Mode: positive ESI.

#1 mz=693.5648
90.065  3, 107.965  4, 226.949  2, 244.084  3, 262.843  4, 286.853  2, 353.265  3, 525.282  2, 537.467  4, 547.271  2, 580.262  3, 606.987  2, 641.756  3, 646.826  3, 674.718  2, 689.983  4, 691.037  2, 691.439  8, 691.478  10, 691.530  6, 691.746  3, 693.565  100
Unassigned. Observed at 13.2 min.

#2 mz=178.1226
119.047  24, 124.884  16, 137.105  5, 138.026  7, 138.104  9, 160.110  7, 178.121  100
No annotation. Observed at 12.4 min.

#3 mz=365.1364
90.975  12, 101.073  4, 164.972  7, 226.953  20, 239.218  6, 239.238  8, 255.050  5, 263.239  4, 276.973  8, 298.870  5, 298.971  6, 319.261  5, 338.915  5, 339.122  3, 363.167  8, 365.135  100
Not annotated. Observed at 13.8 min.

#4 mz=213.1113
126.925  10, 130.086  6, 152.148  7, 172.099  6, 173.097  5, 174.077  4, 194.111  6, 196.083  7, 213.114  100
No annotation. Observed at 13.0 min.

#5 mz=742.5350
81.072  7, 161.130  8, 164.007  11, 184.073  100 "C5H15NO4P+", 185.079  11, 263.237  7 "C18H31O+", 265.253  14 "C18H33O+", 306.285  8, 313.265  11, 330.288  7, 385.281  8, 599.500  25 "C39H67O4+", 600.508  19 "C35H71NO4P+", 601.521  89 "C39H69O4+", 602.524  42, 603.531  38, 604.537  21, 605.545  14, 703.470  8, 739.486  9, 740.526  19, 742.543  46 "C41H77NO8P+ precursor"
Composition C41H77NO8P+; not identified further. Class: Glycerophospholipids. Observed at 11.9 min.

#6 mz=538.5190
252.268  10 "C17H34N+", 264.268  100 "C18H34N+", 265.271  17, 282.279  14 "C18H36NO+", 283.281  4, 502.499  7 "C34H64NO+ (2 H2O lost)", 503.505  3, 520.509  74 "C34H66NO2+ (H2O lost)", 521.512  25, 522.513  6
Head-group and chain ions give ceramide: Cer 18:1;O2/16:0, C34H67NO3, [M+H]+. Double-bond positions are not determined. Observed at 12.3 min.

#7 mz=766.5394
164.007  11, 184.073  95 "C5H15NO4P+", 185.075  10, 186.080  10, 313.267  4, 341.305  6 "C21H41O3+", 623.502  8, 625.424  4 "C35H62O7P+", 625.520  98 "C41H69O4+", 626.520  46, 627.531  25, 628.536  10, 629.549  7 "C41H73O4+", 630.550  6, 709.506  5, 721.483  5 "C41H70O8P+ (C2H7N lost)", 762.592  24, 763.492  5, 763.599  27, 764.397  5, 764.519  30, 766.542  100 "C43H77NO8P+ precursor"
Composition C43H77NO8P+; not identified further. Class: Glycerophospholipids. Observed at 12.1 min.

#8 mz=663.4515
151.181  5, 251.046  10, 296.137  5, 307.110  11, 327.075  17, 328.072  5, 383.138  32 "C22H24O4P+", 384.142  9, 422.358  7, 439.205  34 "C26H32O4P+", 440.207  14, 495.266  88 "C30H40O4P+", 496.270  27, 510.561  11, 511.568  7, 551.330  50 "C34H48O4P+", 552.329  18, 605.145  7, 607.396  39 "C38H56O4P+ (C4H8 lost)", 608.397  15, 661.447  12, 663.453  100 "C42H64O4P+ precursor"
Level 3: C42H63O4P | [M+H]+ | Tris(2,4-di-tert-butylphenyl)phosphate or isomer | CC(C)(C)c1ccc(OP(=O)(Oc2ccc(C(C)(C)C)cc2C(C)(C)C)Oc2ccc(C(C)(C)C)cc2C(C)(C)C)c(C(C)(C)C)c1. Belongs to Organic acids and derivatives / Organic phosphoric acids and derivatives. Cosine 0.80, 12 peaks. Observed at 13.3 min.

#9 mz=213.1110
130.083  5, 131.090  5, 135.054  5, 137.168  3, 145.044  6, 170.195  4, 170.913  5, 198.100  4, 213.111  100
Unassigned. Observed at 12.7 min.

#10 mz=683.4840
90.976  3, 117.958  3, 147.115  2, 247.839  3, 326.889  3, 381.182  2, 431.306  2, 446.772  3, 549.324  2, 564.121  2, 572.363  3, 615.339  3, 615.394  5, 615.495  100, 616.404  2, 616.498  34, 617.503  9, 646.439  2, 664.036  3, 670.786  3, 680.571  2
Unknown. Observed at 13.8 min.

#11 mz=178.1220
91.055  3 "C7H7+ (C4H9NO lost)", 101.097  2 "C6H13O+ (C5H3N lost)", 119.049  18 "C8H7O+ (C3H9N lost)", 120.050  2, 120.080  6 "C8H10N+ (C3H6O lost)", 125.072  3, 133.073  3, 136.049  2, 162.104  4 "C11H14O+•", 163.114  2, 178.122  100 "C11H16NO+ precursor"
Ion C11H16NO+, likely [M+H]+ of C11H15NO; structure open. Observed at 14.7 min.

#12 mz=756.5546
86.098  2, 146.979  4, 184.073  100 "C5H15NO4P+", 361.280  3, 362.272  2, 363.291  2, 551.499  3, 697.481  3, 753.559  3, 754.566  4, 756.549  12 "C42H79NO8P+ precursor"
Ion C42H79NO8P+, likely [M+H]+ of C42H78NO8P; structure open. Class: Glycerophospholipids. Observed at 12.5 min.

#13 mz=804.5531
86.097  5 "C5H12N+", 124.998  2, 146.982  16 "C2H5NaO4P+", 184.073  22, 226.951  5, 313.273  2 "C19H37O3+", 362.923  2, 430.911  2, 498.899  4, 599.500  3, 603.539  2, 621.485  20, 622.485  10, 623.498  2, 625.511  2, 745.479  20 "C41H71NaO8P+ (C3H9N lost)", 746.482  10 "C41H72NaO8P+•", 749.517  3 "C43H74O8P+ (CH6NNa lost)", 750.524  2, 759.539  2, 802.558  4, 804.554  100 "C44H80NNaO8P+ precursor"
Composition C44H80NNaO8P+; not identified further. Class: Glycerophospholipids. Observed at 14.6 min.

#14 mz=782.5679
86.097  3, 125.000  6, 146.981  20 "C2H5NaO4P+", 184.074  100, 185.076  3, 577.515  5, 578.522  2, 579.531  3, 599.500  12, 600.498  5 "C36H67NNaO4+", 723.498  14 "C39H73NaO8P+ (C3H9N lost)", 724.501  4, 778.531  2, 779.553  4, 780.558  7, 782.570  59 "C42H82NNaO8P+ precursor"
Composition C42H82NNaO8P+; not identified further. Class: Glycerophospholipids. Observed at 12.0 min.

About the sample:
Source: Mus musculus
Acquired on: maXis
Dataset: CalTech murine model autism study
Keywords: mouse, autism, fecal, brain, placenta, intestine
